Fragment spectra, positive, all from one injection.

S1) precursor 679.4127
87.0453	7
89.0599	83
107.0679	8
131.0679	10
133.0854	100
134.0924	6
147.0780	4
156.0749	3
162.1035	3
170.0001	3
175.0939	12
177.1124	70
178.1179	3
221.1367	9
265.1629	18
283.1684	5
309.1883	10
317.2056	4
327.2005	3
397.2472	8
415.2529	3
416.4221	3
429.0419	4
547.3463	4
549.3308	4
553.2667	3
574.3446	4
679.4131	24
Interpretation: Composition C30H63O16+; not identified further. Likely class: Organooxygen compounds. (p = 0.98). tR 2.2 min.
Peaks:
  89.0599: C4H9O2+
  133.0854: C6H13O3+
  177.1124: C8H17O4+
  221.1367: C10H21O5+
  265.1629: C12H25O6+
  283.1684: C19H23O2+
  309.1883: C14H29O7+
  547.3463: C28H51O10+
  679.4131: C30H63O16+ precursor

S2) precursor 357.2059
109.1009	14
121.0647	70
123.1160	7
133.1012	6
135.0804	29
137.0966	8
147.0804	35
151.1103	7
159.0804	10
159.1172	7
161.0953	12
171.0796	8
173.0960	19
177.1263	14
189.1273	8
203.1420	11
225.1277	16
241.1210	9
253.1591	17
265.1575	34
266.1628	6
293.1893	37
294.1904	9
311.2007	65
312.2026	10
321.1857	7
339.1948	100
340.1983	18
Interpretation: Composition C22H29O4+; not identified further. Likely class: Steroids and steroid derivatives. (p = 1.00). tR 2.9 min.
Peaks:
  109.1009: C8H13+
  121.0647: C8H9O+
  123.1160: C9H15+
  133.1012: C10H13+
  135.0804: C9H11O+
  137.0966: C9H13O+
  147.0804: C10H11O+
  159.0804: C11H11O+
  159.1172: C12H15+
  161.0953: C11H13O+
  171.0796: C12H11O+
  173.0960: C12H13O+
  177.1263: C12H17O+
  189.1273: C13H17O+
  203.1420: C14H19O+
  225.1277: C16H17O+
  241.1210: C16H17O2+
  253.1591: C18H21O+
  265.1575: C19H21O+
  293.1893: C21H25O+
  311.2007: C21H27O2+
  321.1857: C22H25O2+
  339.1948: C22H27O3+

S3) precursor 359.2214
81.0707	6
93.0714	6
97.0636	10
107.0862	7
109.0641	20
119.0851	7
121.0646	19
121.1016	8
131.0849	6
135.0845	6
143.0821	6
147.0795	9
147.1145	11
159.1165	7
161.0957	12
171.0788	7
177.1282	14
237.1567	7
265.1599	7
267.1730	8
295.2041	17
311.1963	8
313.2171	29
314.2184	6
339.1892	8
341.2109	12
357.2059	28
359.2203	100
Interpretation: Composition C22H31O4+; not identified further. Likely class: Steroids and steroid derivatives. (p = 1.00). tR 3.0 min.
Peaks:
  81.0707: C6H9+
  97.0636: C6H9O+
  107.0862: C8H11+
  109.0641: C7H9O+
  119.0851: C9H11+
  121.0646: C8H9O+
  121.1016: C9H13+
  131.0849: C10H11+
  147.0795: C10H11O+
  159.1165: C12H15+
  161.0957: C11H13O+
  267.1730: C19H23O+
  295.2041: C21H27O+
  313.2171: C21H29O2+
  341.2109: C22H29O3+
  359.2203: C22H31O4+ precursor

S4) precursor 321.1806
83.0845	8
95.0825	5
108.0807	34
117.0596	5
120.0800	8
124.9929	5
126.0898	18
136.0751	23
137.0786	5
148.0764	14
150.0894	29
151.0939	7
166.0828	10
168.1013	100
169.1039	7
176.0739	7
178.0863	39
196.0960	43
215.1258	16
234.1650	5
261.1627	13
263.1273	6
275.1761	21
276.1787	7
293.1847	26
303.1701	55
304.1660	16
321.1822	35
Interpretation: Likely formula C17H24N2O4 ([M+H]+, ion C17H25N2O4+). (p = 0.73). tR 2.5 min.
Peaks:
  83.0845: C6H11+
  108.0807: C7H10N+
  120.0800: C8H10N+
  136.0751: C8H10NO+
  168.1013: C9H14NO2+
  178.0863: C10H12NO2+
  196.0960: C10H14NO3+
  263.1273: C15H19O4+
  275.1761: C16H23N2O2+
  293.1847: C16H25N2O3+
  303.1701: C17H23N2O3+
  321.1822: C17H25N2O4+ precursor

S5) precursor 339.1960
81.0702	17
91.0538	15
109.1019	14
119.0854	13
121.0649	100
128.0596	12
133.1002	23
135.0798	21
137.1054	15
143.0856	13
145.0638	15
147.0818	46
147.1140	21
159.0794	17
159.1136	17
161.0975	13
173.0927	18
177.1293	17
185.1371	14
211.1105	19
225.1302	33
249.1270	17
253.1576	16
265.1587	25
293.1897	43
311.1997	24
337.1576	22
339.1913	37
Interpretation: Composition C22H27O3+; not identified further. (p = 0.97). tR 2.9 min.
Peaks:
  81.0702: C6H9+
  91.0538: C7H7+
  109.1019: C8H13+
  119.0854: C9H11+
  121.0649: C8H9O+
  133.1002: C10H13+
  135.0798: C9H11O+
  143.0856: C11H11+
  145.0638: C10H9O+
  159.0794: C11H11O+
  211.1105: C15H15O+
  249.1270: C18H17O+
  253.1576: C18H21O+
  265.1587: C19H21O+
  293.1897: C21H25O+
  311.1997: C21H27O2+
  339.1913: C22H27O3+ precursor
Candidates, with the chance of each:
  CC12C=CC(=O)C=C1CCC1C2C=CC2(C)C1CCC21CCC(=O)O1 as [M+H]+ 0.14
  CC(=O)C12OC1(C)CC1C3CCC4=CC(=O)C=CC4(C)C3=CCC12C as [M+H]+ 0.04
  CC1CC2C3CCC4=CC(=O)C=CC4(C)C3C=CC2(C)C1(O)C(=O)CO as [M+H-H2O]+ 0.04
  none of these 0.78

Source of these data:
Source: Homo sapiens
Mass spectrometer: maXis
Study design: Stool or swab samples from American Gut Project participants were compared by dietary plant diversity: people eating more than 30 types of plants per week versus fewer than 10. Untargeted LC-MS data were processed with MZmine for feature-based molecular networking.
Sample: method: maXis QTOF LC-MS
Study: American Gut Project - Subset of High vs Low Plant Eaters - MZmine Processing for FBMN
